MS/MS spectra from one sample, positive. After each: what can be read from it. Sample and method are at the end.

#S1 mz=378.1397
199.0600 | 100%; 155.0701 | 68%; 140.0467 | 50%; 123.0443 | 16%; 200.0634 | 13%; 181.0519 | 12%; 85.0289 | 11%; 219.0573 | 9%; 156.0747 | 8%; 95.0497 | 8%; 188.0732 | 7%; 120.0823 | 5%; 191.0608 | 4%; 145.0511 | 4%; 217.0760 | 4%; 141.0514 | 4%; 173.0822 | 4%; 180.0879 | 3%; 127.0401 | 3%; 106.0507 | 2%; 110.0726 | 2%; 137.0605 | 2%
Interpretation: Glucosyringic acid, COc1cc(C(=O)O)cc(OC)c1OC1OC(CO)C(O)C(O)C1O or a close isomer (C15H20O10, [M+NH4]+). RT 1.0 min.
Chance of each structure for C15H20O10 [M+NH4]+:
- Glucosyringic acid, COc1cc(C(=O)O)cc(OC)c1OC1OC(CO)C(O)C(O)C1O (40%)
- Benzoic acid + 1O, 2MeO, O-Hex, COc1cc(C(=O)OC2OC(CO)C(O)C(O)C2O)cc(OC)c1O (12%)
- other (48%)
Assigned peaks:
- 85.0289: C4H5O2+
- 95.0497: C6H7O+
- 123.0443: C7H7O2+
- 140.0467: C7H8O3+•
- 155.0701: C8H11O3+
- 181.0519: C12H7NO+•
- 199.0600: C9H11O5+

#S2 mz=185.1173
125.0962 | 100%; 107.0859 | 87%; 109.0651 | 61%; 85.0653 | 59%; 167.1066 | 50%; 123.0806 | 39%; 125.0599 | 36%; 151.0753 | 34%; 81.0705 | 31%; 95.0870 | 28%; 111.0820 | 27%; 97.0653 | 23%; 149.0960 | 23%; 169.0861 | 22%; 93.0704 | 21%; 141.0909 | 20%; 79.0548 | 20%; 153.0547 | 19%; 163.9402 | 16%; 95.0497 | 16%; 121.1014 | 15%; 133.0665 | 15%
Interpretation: The ion is C10H17O3+. RT 1.3 min.
Assigned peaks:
- 79.0548: C6H7+
- 81.0705: C6H9+
- 85.0653: C5H9O+
- 93.0704: C7H9+ loss of C3H8O3
- 95.0497: C6H7O+ loss of C4H10O2
- 97.0653: C6H9O+ loss of C4H8O2
- 107.0859: C8H11+ loss of C2H6O3
- 109.0651: C7H9O+ loss of C3H8O2
- 121.1014: C9H13+ loss of CH2O2 + H2O
- 125.0599: C7H9O2+ loss of C3H8O
- 141.0909: C8H13O2+ loss of C2H4O
- 149.0960: C10H13O+ loss of 2 H2O
- 151.0753: C9H11O2+ loss of CH6O
- 167.1066: C10H15O2+ loss of H2O
- 169.0861: C9H13O3+ loss of CH4

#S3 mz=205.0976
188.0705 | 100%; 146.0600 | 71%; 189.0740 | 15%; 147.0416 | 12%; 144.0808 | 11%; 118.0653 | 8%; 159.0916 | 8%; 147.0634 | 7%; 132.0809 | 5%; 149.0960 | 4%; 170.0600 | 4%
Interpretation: [M+H]+, C11H12N2O2, c1cccc2c(CC(N)C(=O)O)c[nH]c12, Tryptophan [level 2] The isomer O=C(O)CNCc1c[nH]c2ccccc12 fits about as well. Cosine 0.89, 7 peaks. RT 1.4 min.
Assigned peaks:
- 118.0653: C8H8N+ loss of C3H5NO2
- 132.0809: C9H10N+ loss of C2H3NO2
- 144.0808: C10H10N+ loss of CH3NO2
- 146.0600: C9H8NO+ loss of C2H5NO
- 159.0916: C10H11N2+ loss of CH2O2
- 170.0600: C11H8NO+ loss of H2O + NH3
- 188.0705: C11H10NO2+ loss of NH3

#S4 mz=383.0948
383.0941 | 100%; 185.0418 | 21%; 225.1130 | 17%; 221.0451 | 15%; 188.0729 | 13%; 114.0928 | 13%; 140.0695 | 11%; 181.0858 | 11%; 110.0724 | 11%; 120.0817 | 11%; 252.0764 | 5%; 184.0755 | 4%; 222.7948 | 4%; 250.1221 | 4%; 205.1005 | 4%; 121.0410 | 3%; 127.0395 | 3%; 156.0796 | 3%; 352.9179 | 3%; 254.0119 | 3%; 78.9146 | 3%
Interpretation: Unassigned. RT 1.1 min.

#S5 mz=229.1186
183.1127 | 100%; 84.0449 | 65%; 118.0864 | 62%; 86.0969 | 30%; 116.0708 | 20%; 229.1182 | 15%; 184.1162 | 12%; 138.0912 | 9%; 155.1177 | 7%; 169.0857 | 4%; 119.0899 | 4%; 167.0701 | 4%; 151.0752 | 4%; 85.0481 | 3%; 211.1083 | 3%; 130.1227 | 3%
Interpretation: Formula C10H16N2O4, ion [M+H]+. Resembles Pyroglutamylvaline (CC(C)C(NC(=O)C1CCC(=O)N1)C(=O)O) but not peak for peak; possibly an isomer. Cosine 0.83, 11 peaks. RT 1.0 min.
Assigned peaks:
- 84.0449: C4H6NO+
- 86.0969: C5H12N+
- 116.0708: C5H10NO2+
- 118.0864: C5H12NO2+
- 138.0912: C8H12NO+ loss of C2H5NO3
- 155.1177: C8H15N2O+ loss of C2H2O3
- 183.1127: C9H15N2O2+ loss of CH2O2
- 211.1083: C10H15N2O3+ loss of H2O
- 229.1182: C10H17N2O4+ precursor

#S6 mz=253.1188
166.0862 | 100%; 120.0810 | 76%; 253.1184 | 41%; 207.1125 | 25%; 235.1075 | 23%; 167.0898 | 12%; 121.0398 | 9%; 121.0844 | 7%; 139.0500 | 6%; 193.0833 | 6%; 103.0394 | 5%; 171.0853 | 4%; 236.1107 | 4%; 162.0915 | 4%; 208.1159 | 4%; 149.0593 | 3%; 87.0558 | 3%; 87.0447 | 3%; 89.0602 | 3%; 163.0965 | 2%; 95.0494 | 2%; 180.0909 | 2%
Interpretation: Ion C12H17N2O4+, likely [M+H]+ of C12H16N2O4; structure open. RT 1.0 min.
Assigned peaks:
- 103.0394: C4H7O3+
- 120.0810: C8H10N+
- 121.0398: C6H5N2O+
- 139.0500: C6H7N2O2+
- 166.0862: C9H12NO2+ loss of C3H5NO2
- 207.1125: C11H15N2O2+ loss of CH2O2
- 235.1075: C12H15N2O3+ loss of H2O
- 253.1184: C12H17N2O4+ precursor

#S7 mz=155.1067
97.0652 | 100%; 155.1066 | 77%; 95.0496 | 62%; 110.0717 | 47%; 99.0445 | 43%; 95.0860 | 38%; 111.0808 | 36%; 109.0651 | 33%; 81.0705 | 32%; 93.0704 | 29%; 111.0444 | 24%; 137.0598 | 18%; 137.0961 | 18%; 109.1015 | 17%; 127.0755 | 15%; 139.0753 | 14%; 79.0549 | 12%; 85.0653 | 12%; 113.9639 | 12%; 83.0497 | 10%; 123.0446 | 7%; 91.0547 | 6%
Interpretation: The ion is C9H15O2+. RT 1.3 min.
Assigned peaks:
- 79.0549: C6H7+ loss of C3H8O2
- 81.0705: C6H9+ loss of C3H6O2
- 83.0497: C5H7O+ loss of C4H8O
- 85.0653: C5H9O+ loss of C4H6O
- 91.0547: C7H7+ loss of C2H8O2
- 93.0704: C7H9+ loss of C2H6O2
- 95.0496: C6H7O+ loss of C3H8O
- 95.0860: C7H11+ loss of C2H4O2
- 97.0652: C6H9O+ loss of C3H6O
- 99.0445: C5H7O2+ loss of C4H8
- 109.0651: C7H9O+ loss of C2H6O
- 109.1015: C8H13+ loss of CH2O2
- 111.0444: C6H7O2+ loss of C3H8
- 111.0808: C7H11O+ loss of C2H4O
- 127.0755: C7H11O2+ loss of C2H4
- 137.0961: C9H13O+ loss of H2O
- 139.0753: C8H11O2+ loss of CH4
- 155.1066: C9H15O2+ precursor

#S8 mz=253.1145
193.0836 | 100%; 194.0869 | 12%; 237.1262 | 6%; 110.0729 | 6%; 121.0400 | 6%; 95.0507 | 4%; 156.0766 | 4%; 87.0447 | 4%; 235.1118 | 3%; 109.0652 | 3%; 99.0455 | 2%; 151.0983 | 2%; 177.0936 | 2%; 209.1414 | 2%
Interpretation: No annotation. RT 1.4 min.

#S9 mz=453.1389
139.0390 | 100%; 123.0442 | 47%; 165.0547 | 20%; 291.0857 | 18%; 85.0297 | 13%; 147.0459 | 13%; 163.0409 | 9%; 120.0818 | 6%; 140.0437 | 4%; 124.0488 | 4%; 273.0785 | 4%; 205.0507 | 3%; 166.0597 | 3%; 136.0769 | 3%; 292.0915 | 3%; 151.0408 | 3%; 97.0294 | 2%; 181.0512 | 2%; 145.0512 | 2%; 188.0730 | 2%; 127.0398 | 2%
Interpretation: Ion C21H25O11+, likely [M+H]+ of C21H24O11; structure open. RT 1.3 min.
Chance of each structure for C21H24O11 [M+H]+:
- Catechin 7-O-glucopyranoside, OCC1OC(Oc2cc(O)c3c(c2)OC(c2ccc(O)c(O)c2)C(O)C3)C(O)C(O)C1O (50%)
- Catechin-5-O-glucoside, OCC1OC(Oc2cc(O)cc3c2CC(O)C(c2ccc(O)c(O)c2)O3)C(O)C(O)C1O (17%)
- Catechin 4'-O-glucopyranoside, OCC1OC(Oc2ccc(C3Oc4cc(O)cc(O)c4CC3O)cc2O)C(O)C(O)C1O (7%)
- Catechin 3'-glucoside, OCC1OC(Oc2cc(C3Oc4cc(O)cc(O)c4CC3O)ccc2O)C(O)C(O)C1O (5%)
- other (21%)
Assigned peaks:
- 123.0442: C7H7O2+
- 139.0390: C7H7O3+
- 165.0547: C9H9O3+
- 291.0857: C15H15O6+

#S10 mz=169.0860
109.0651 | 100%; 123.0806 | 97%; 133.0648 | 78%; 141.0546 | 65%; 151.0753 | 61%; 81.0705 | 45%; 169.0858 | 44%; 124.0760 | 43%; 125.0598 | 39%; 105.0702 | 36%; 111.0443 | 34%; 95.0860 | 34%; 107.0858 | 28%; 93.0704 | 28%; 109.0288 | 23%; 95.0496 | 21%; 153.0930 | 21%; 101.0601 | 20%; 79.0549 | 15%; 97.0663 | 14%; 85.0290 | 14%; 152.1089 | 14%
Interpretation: The ion is C9H13O3+. RT 1.2 min.
Assigned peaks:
- 79.0549: C6H7+ loss of C3H6O3
- 81.0705: C6H9+ loss of C3H4O3
- 85.0290: C4H5O2+ loss of C5H8O
- 93.0704: C7H9+ loss of C2H4O3
- 95.0496: C6H7O+ loss of C3H6O2
- 95.0860: C7H11+ loss of C2H2O3
- 101.0601: C5H9O2+ loss of C4H4O
- 105.0702: C8H9+ loss of CH2O2 + H2O
- 107.0858: C8H11+ loss of CH2O3
- 109.0288: C6H5O2+ loss of C3H8O
- 109.0651: C7H9O+ loss of C2H4O2
- 111.0443: C6H7O2+ loss of C3H6O
- 125.0598: C7H9O2+ loss of C2H4O
- 133.0648: C9H9O+ loss of 2 H2O
- 141.0546: C7H9O3+ loss of C2H4
- 151.0753: C9H11O2+ loss of H2O
- 169.0858: C9H13O3+ precursor

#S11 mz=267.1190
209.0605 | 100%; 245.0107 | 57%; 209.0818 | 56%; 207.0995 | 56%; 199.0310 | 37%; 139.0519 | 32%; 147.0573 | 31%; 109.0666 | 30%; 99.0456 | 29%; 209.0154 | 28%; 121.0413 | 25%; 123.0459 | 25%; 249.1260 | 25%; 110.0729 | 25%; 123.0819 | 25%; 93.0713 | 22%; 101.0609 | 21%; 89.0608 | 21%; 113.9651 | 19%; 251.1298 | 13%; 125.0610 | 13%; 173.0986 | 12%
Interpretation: Not annotated. RT 1.4 min.

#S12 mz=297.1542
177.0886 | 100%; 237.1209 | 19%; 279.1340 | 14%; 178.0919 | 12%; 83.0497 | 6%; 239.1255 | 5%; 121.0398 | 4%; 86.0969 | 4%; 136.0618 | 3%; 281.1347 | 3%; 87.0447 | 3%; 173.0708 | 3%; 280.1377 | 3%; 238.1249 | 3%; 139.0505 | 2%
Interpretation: Not annotated. RT 1.2 min.

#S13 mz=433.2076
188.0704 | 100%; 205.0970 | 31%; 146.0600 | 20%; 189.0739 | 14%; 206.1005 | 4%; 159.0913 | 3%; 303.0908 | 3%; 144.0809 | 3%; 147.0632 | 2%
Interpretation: Ion C21H29N4O6+, likely [M+H]+ of C21H28N4O6; structure open. RT 1.0 min.
Assigned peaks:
- 146.0600: C9H8NO+
- 188.0704: C11H10NO2+
- 205.0970: C11H13N2O2+

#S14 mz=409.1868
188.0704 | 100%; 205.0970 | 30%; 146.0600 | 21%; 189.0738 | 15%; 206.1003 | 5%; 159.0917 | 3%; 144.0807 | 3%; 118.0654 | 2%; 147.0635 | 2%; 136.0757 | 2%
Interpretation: The ion is C22H25N4O4+. Class: Indoles and derivatives. RT 1.1 min.
Chance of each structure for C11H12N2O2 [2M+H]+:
- Tryptophan, NC(Cc1c[nH]c2ccccc12)C(=O)O (30%)
- other (70%)
Assigned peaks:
- 146.0600: C9H8NO+
- 188.0704: C11H10NO2+
- 205.0970: C11H13N2O2+

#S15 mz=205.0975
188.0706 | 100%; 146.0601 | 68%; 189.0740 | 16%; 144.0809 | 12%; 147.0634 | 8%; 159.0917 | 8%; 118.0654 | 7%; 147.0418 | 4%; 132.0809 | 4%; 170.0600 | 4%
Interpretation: Tryptophan, C11H12N2O2, [M+H]+, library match (level 2). SMILES NC(Cc1c[nH]c2ccccc12)C(=O)O Alternative with the same formula: O=C(O)CNCc1c[nH]c2ccccc12. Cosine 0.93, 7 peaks. RT 1.3 min.
Assigned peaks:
- 118.0654: C8H8N+ loss of C3H5NO2
- 132.0809: C9H10N+ loss of C2H3NO2
- 144.0809: C10H10N+ loss of CH3NO2
- 146.0601: C9H8NO+ loss of C2H5NO
- 159.0917: C10H11N2+ loss of CH2O2
- 170.0600: C11H8NO+ loss of H2O + NH3
- 188.0706: C11H10NO2+ loss of NH3

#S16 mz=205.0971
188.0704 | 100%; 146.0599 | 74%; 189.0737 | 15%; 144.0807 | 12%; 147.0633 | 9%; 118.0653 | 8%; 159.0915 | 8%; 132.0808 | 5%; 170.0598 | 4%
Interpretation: Putatively Tryptophan (C11H12N2O2, [M+H]+): c1ccc2c(CC(N)C(=O)O)c[nH]c2c1 Alternative with the same formula: O=C(O)CNCc1c[nH]c2ccccc12. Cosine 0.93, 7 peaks. RT 1.1 min.
Assigned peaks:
- 118.0653: C8H8N+ loss of C3H5NO2
- 132.0808: C9H10N+ loss of C2H3NO2
- 144.0807: C10H10N+ loss of CH3NO2
- 146.0599: C9H8NO+ loss of C2H5NO
- 159.0915: C10H11N2+ loss of CH2O2
- 170.0598: C11H8NO+ loss of H2O + NH3
- 188.0704: C11H10NO2+ loss of NH3

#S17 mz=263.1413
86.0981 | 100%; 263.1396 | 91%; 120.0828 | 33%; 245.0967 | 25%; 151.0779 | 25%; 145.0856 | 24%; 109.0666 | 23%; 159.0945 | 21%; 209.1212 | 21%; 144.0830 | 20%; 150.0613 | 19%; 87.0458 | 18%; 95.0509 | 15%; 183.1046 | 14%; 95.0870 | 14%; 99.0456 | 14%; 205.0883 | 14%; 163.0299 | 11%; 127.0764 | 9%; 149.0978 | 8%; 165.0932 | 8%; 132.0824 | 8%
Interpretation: Not annotated. RT 1.4 min.

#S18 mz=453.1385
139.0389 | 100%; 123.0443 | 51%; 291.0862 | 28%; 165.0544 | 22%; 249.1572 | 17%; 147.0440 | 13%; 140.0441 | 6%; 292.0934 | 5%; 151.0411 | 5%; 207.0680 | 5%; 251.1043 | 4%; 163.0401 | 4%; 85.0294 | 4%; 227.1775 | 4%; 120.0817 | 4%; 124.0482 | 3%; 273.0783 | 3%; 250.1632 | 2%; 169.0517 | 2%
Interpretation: Ion C21H25O11+, likely [M+H]+ of C21H24O11; structure open. RT 0.9 min.
Chance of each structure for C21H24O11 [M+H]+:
- Catechin 7-O-glucopyranoside, OCC1OC(Oc2cc(O)c3c(c2)OC(c2ccc(O)c(O)c2)C(O)C3)C(O)C(O)C1O (50%)
- Catechin-5-O-glucoside, OCC1OC(Oc2cc(O)cc3c2CC(O)C(c2ccc(O)c(O)c2)O3)C(O)C(O)C1O (17%)
- Catechin 4'-O-glucopyranoside, OCC1OC(Oc2ccc(C3Oc4cc(O)cc(O)c4CC3O)cc2O)C(O)C(O)C1O (7%)
- Catechin 3'-glucoside, OCC1OC(Oc2cc(C3Oc4cc(O)cc(O)c4CC3O)ccc2O)C(O)C(O)C1O (5%)
- other (21%)
Assigned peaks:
- 123.0443: C7H7O2+
- 139.0389: C7H7O3+
- 147.0440: C9H7O2+
- 163.0401: C9H7O3+
- 165.0544: C9H9O3+
- 291.0862: C15H15O6+

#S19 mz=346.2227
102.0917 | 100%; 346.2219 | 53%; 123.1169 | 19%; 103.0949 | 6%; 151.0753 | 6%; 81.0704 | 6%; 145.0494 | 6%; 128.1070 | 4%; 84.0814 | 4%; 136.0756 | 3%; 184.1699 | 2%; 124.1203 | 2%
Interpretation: Ion C17H32NO6+, likely [M+H]+ of C17H31NO6; structure open. RT 1.2 min.
Chance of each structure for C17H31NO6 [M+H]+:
- CC1(C)CC(OC(=O)CCC(=O)OCCO)CC(C)(C)N1CCO (in silico) (16%)
- CC1(C)CC(OCCOC(=O)CCC(=O)O)CC(C)(C)N1CCO (in silico) (5%)
- other (79%)
Assigned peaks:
- 81.0704: C6H9+
- 102.0917: C5H12NO+
- 123.1169: C9H15+
- 128.1070: C7H14NO+
- 145.0494: C6H9O4+
- 151.0753: C9H11O2+
- 346.2219: C17H32NO6+ precursor

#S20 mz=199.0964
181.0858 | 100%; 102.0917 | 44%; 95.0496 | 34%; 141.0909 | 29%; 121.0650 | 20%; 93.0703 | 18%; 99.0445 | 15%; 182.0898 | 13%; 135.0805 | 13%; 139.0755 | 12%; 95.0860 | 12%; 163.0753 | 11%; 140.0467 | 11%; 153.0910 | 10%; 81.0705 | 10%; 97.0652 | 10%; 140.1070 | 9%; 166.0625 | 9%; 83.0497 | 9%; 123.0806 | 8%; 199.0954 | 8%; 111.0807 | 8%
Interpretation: Ion C10H15O4+, likely [M+H]+ of C10H14O4; structure open. RT 1.3 min.
Assigned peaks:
- 81.0705: C6H9+
- 83.0497: C5H7O+
- 93.0703: C7H9+
- 95.0496: C6H7O+
- 95.0860: C7H11+
- 97.0652: C6H9O+
- 99.0445: C5H7O2+
- 111.0807: C7H11O+ loss of C3H4O3
- 121.0650: C8H9O+ loss of C2H6O3
- 135.0805: C9H11O+ loss of CH2O2 + H2O
- 139.0755: C8H11O2+ loss of C2H4O2
- 140.0467: C7H8O3+•
- 141.0909: C8H13O2+ loss of C2H2O2
- 153.0910: C9H13O2+ loss of CH2O2
- 163.0753: C10H11O2+ loss of 2 H2O
- 181.0858: C10H13O3+ loss of H2O
- 199.0954: C10H15O4+ precursor

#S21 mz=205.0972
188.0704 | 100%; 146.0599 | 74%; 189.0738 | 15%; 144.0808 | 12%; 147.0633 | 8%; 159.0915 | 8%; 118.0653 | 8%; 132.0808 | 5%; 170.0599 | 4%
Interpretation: C11H12N2O2, seen as [M+H]+. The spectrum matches Tryptophan, c12ccccc1[nH]cc2CC(N)C(=O)O (MSI level 2). The spectrum does not separate it from O=C(O)CNCc1c[nH]c2ccccc12. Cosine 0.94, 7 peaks. RT 1.2 min.
Assigned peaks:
- 118.0653: C8H8N+ loss of C3H5NO2
- 132.0808: C9H10N+ loss of C2H3NO2
- 144.0808: C10H10N+ loss of CH3NO2
- 146.0599: C9H8NO+ loss of C2H5NO
- 159.0915: C10H11N2+ loss of CH2O2
- 170.0599: C11H8NO+ loss of H2O + NH3
- 188.0704: C11H10NO2+ loss of NH3

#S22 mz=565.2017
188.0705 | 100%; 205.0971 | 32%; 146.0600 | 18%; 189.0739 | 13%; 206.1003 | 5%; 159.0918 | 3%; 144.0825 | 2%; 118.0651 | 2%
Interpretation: No annotation. RT 1.1 min.

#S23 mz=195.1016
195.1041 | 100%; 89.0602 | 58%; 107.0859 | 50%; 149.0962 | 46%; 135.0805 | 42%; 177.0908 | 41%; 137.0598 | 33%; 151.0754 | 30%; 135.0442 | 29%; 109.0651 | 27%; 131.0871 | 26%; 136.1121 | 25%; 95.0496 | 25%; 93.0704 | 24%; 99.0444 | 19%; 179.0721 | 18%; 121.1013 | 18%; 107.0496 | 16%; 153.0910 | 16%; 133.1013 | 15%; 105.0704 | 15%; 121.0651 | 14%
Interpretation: Unknown. RT 1.3 min.

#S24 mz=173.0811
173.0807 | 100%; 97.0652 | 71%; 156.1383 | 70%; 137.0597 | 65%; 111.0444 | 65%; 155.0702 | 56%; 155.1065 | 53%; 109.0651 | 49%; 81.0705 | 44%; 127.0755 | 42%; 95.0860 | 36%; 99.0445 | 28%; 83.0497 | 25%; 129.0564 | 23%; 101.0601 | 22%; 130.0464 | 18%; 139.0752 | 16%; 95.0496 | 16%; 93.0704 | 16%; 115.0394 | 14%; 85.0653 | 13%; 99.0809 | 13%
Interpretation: The ion is C8H13O4+. RT 1.4 min.
Assigned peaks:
- 81.0705: C6H9+ loss of C2H4O4
- 83.0497: C5H7O+ loss of C3H6O3
- 85.0653: C5H9O+ loss of C3H4O3
- 93.0704: C7H9+ loss of CH4O4
- 95.0496: C6H7O+ loss of C2H6O3
- 95.0860: C7H11+ loss of CH2O4
- 97.0652: C6H9O+ loss of C2H4O3
- 99.0445: C5H7O2+ loss of C3H6O2
- 99.0809: C6H11O+ loss of C2H2O3
- 101.0601: C5H9O2+ loss of C3H4O2
- 109.0651: C7H9O+ loss of CH2O2 + H2O
- 111.0444: C6H7O2+ loss of C2H6O2
- 115.0394: C5H7O3+ loss of C3H6O
- 127.0755: C7H11O2+ loss of CH2O2
- 137.0597: C8H9O2+ loss of 2 H2O
- 155.0702: C8H11O3+ loss of H2O
- 173.0807: C8H13O4+ precursor

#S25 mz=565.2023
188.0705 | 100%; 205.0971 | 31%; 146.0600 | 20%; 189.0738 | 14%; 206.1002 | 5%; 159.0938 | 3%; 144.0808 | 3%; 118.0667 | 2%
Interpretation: Unassigned. RT 1.0 min.

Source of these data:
Organism: Homo sapiens
Instrument: Q Exactive
Preparation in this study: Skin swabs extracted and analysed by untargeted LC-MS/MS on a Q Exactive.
This injection: material: skin swab
Project: MS Person Group 2
Keywords: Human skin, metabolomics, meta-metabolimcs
